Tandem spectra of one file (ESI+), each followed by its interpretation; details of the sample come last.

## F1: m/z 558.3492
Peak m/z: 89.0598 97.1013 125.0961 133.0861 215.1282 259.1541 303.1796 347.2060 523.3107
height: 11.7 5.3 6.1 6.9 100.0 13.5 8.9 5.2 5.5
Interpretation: Likely formula C25H48O12 ([M+NH4]+, ion C25H52NO12+). RT 6.6 min.
Possible structures for C25H48O12 [M+NH4]+ (probability): 13% O=C(O)CCCCCCCC(=O)OCCOCCOCCOCCOCCOCCOCCOCCO (in silico); 9% O=C(CCCCCCCC(=O)OCCOCCOCCOCCO)OCCOCCOCCOCCO (in silico); 78% none of these
Peaks: 89.0598 C4H9O2+; 97.1013 C7H13+; 125.0961 C8H13O+; 133.0861 C6H13O3+; 215.1282 C11H19O4+; 259.1541 C13H23O5+; 303.1796 C15H27O6+; 523.3107 C25H47O11+ (H2O + NH3 lost)

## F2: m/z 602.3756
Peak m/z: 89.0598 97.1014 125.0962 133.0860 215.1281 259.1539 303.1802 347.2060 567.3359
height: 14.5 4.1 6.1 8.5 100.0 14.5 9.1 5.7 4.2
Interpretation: Likely formula C27H52O13 ([M+NH4]+, ion C27H56NO13+). RT 6.7 min.
Possible structures for C27H52O13 [M+NH4]+ (probability): 15% O=C(O)CCCCCCCC(=O)OCCOCCOCCOCCOCCOCCOCCOCCOCCO (in silico); 7% O=C(CCCCCCCC(=O)OCCOCCOCCOCCOCCO)OCCOCCOCCOCCO (in silico); 78% none of these
Peaks: 89.0598 C4H9O2+; 97.1014 C7H13+; 125.0962 C8H13O+; 133.0860 C6H13O3+; 215.1281 C11H19O4+; 259.1539 C13H23O5+; 303.1802 C15H27O6+; 567.3359 C27H51O12+ (H2O + NH3 lost)

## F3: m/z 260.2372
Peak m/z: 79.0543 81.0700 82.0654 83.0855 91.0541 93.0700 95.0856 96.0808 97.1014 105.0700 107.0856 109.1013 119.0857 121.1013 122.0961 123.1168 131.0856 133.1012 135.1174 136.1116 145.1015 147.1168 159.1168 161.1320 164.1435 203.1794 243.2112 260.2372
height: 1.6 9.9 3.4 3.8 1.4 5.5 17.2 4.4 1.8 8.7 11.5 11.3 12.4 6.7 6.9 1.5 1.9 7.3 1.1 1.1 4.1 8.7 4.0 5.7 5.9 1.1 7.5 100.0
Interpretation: Likely formula C18H29N ([M+H]+, ion C18H30N+). RT 9.3 min.
Peaks: 79.0543 C6H7+ (C12H23N lost); 81.0700 C6H9+ (C12H21N lost); 82.0654 C5H8N+ (C13H22 lost); 83.0855 C6H11+ (C12H19N lost); 91.0541 C7H7+ (C11H23N lost); 93.0700 C7H9+ (C11H21N lost); 95.0856 C7H11+ (C11H19N lost); 96.0808 C6H10N+ (C12H20 lost); 97.1014 C7H13+ (C11H17N lost); 105.0700 C8H9+ (C10H21N lost); 107.0856 C8H11+ (C10H19N lost); 109.1013 C8H13+ (C10H17N lost); 119.0857 C9H11+ (C9H19N lost); 121.1013 C9H13+ (C9H17N lost); 122.0961 C8H12N+ (C10H18 lost); 123.1168 C9H15+ (C9H15N lost); 131.0856 C10H11+ (C8H19N lost); 133.1012 C10H13+ (C8H17N lost); 135.1174 C10H15+ (C8H15N lost); 136.1116 C9H14N+ (C9H16 lost); 145.1015 C11H13+ (C7H17N lost); 147.1168 C11H15+ (C7H15N lost); 159.1168 C12H15+ (C6H15N lost); 161.1320 C12H17+ (C6H13N lost); 164.1435 C11H18N+ (C7H12 lost); 203.1794 C15H23+ (C3H7N lost); 243.2112 C18H27+ (NH3 lost); 260.2372 precursor

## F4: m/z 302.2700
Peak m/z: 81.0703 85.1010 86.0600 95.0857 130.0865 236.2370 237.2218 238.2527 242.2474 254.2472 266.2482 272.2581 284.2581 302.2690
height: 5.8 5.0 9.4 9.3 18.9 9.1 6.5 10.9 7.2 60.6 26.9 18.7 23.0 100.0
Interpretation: Tentative composition C17H36NO3+. RT 9.4 min.
Peaks: 81.0703 C6H9+; 85.1010 C6H13+; 86.0600 C4H8NO+; 95.0857 C7H11+; 130.0865 C6H12NO2+ (C11H24O lost); 236.2370 C16H30N+ (CH6O3 lost); 237.2218 C16H29O+ (CH7NO2 lost); 238.2527 C16H32N+ (CH2O2 + H2O lost); 242.2474 C15H32NO+ (C2H4O2 lost); 254.2472 C16H32NO+ (CH4O2 lost); 266.2482 C17H32NO+ (2 H2O lost); 272.2581 C16H34NO2+ (CH2O lost); 284.2581 C17H34NO2+ (H2O lost); 302.2690 precursor

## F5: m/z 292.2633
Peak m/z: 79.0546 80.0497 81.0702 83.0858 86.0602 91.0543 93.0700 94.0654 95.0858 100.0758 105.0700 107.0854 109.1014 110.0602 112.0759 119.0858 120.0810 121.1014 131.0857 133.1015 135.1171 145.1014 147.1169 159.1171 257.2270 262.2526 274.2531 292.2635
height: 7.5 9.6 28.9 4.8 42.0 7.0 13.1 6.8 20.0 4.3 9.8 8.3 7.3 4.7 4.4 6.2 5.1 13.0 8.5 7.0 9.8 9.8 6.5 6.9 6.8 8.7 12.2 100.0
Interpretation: Composition C19H34NO+; not identified further. RT 9.7 min.
Peaks: 79.0546 C6H7+; 80.0497 C5H6N+; 81.0702 C6H9+; 83.0858 C6H11+; 86.0602 C4H8NO+; 91.0543 C7H7+; 93.0700 C7H9+ (C12H25NO lost); 94.0654 C6H8N+ (C13H26O lost); 95.0858 C7H11+ (C12H23NO lost); 100.0758 C5H10NO+ (C14H24 lost); 105.0700 C8H9+ (C11H25NO lost); 107.0854 C8H11+ (C11H23NO lost); 109.1014 C8H13+ (C11H21NO lost); 110.0602 C6H8NO+ (C13H26 lost); 112.0759 C6H10NO+ (C13H24 lost); 119.0858 C9H11+ (C10H23NO lost); 120.0810 C8H10N+ (C11H24O lost); 121.1014 C9H13+ (C10H21NO lost); 131.0857 C10H11+ (C9H23NO lost); 133.1015 C10H13+ (C9H21NO lost); 135.1171 C10H15+ (C9H19NO lost); 145.1014 C11H13+ (C8H21NO lost); 147.1169 C11H15+ (C8H19NO lost); 159.1171 C12H15+ (C7H19NO lost); 257.2270 C19H29+ (H2O + NH3 lost); 262.2526 C18H32N+ (CH2O lost); 274.2531 C19H32N+ (H2O lost); 292.2635 precursor

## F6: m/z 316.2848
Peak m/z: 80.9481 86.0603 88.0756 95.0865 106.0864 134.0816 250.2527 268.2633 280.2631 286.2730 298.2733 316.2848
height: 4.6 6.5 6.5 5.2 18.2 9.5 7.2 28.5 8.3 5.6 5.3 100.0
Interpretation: Composition C18H38NO3+; not identified further. RT 9.7 min.
Peaks: 86.0603 C4H8NO+; 88.0756 C4H10NO+; 95.0865 C7H11+; 106.0864 C4H12NO2+; 134.0816 C5H12NO3+ (C13H26 lost); 250.2527 C17H32N+ (CH6O3 lost); 268.2633 C17H34NO+ (CH4O2 lost); 280.2631 C18H34NO+ (2 H2O lost); 298.2733 C18H36NO2+ (H2O lost); 316.2848 precursor

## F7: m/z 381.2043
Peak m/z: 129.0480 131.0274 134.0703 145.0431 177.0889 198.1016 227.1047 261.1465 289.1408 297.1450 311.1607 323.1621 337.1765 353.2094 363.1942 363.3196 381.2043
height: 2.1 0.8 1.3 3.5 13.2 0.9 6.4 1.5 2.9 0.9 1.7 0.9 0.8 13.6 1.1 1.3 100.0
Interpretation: Likely formula C22H30O4 ([M+Na]+, ion C22H30NaO4+). RT 9.7 min.
Possible structures for C22H30O4 [M+Na]+ (probability): 17% CC(C=CC=C(C)C(=O)CC12OC1(C)CC(O)CC2(C)C)=CC=CC=O (in silico); 83% none of these
Peaks: 177.0889 C9H14NaO2+; 227.1047 C13H16NaO2+ (C9H14O2 lost); 261.1465 C14H22NaO3+ (C8H8O lost); 289.1408 C15H22NaO4+ (C7H8 lost); 323.1621 C19H24NaO3+ (C3H6O lost); 337.1765 C20H26NaO3+ (C2H4O lost); 353.2094 C21H30NaO3+ (CO lost); 363.1942 C22H28NaO3+ (H2O lost); 381.2043 precursor

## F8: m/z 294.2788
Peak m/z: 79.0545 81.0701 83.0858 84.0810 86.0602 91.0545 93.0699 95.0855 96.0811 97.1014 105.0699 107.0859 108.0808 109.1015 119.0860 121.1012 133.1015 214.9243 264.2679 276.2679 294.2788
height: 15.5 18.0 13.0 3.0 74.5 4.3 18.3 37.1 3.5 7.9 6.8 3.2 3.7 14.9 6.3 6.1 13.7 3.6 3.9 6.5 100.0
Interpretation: Composition C19H36NO+; not identified further. RT 9.9 min.
Peaks: 79.0545 C6H7+; 81.0701 C6H9+; 83.0858 C6H11+; 84.0810 C5H10N+; 86.0602 C4H8NO+; 91.0545 C7H7+; 93.0699 C7H9+; 95.0855 C7H11+ (C12H25NO lost); 96.0811 C6H10N+ (C13H26O lost); 97.1014 C7H13+ (C12H23NO lost); 105.0699 C8H9+ (C11H27NO lost); 107.0859 C8H11+ (C11H25NO lost); 108.0808 C7H10N+ (C12H26O lost); 109.1015 C8H13+ (C11H23NO lost); 119.0860 C9H11+ (C10H25NO lost); 121.1012 C9H13+ (C10H23NO lost); 133.1015 C10H13+ (C9H23NO lost); 264.2679 C18H34N+ (CH2O lost); 276.2679 C19H34N+ (H2O lost); 294.2788 precursor

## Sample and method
Source given for the study: environmental samples
Instrument: Q Exactive
Preparation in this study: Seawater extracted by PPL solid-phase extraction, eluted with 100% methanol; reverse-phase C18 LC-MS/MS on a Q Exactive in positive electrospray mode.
Sample: method: C18 reverse phase, positive ESI, Q Exactive; material: seawater dissolved organic matter; extract: PPL solid-phase extraction, methanol elution
Study: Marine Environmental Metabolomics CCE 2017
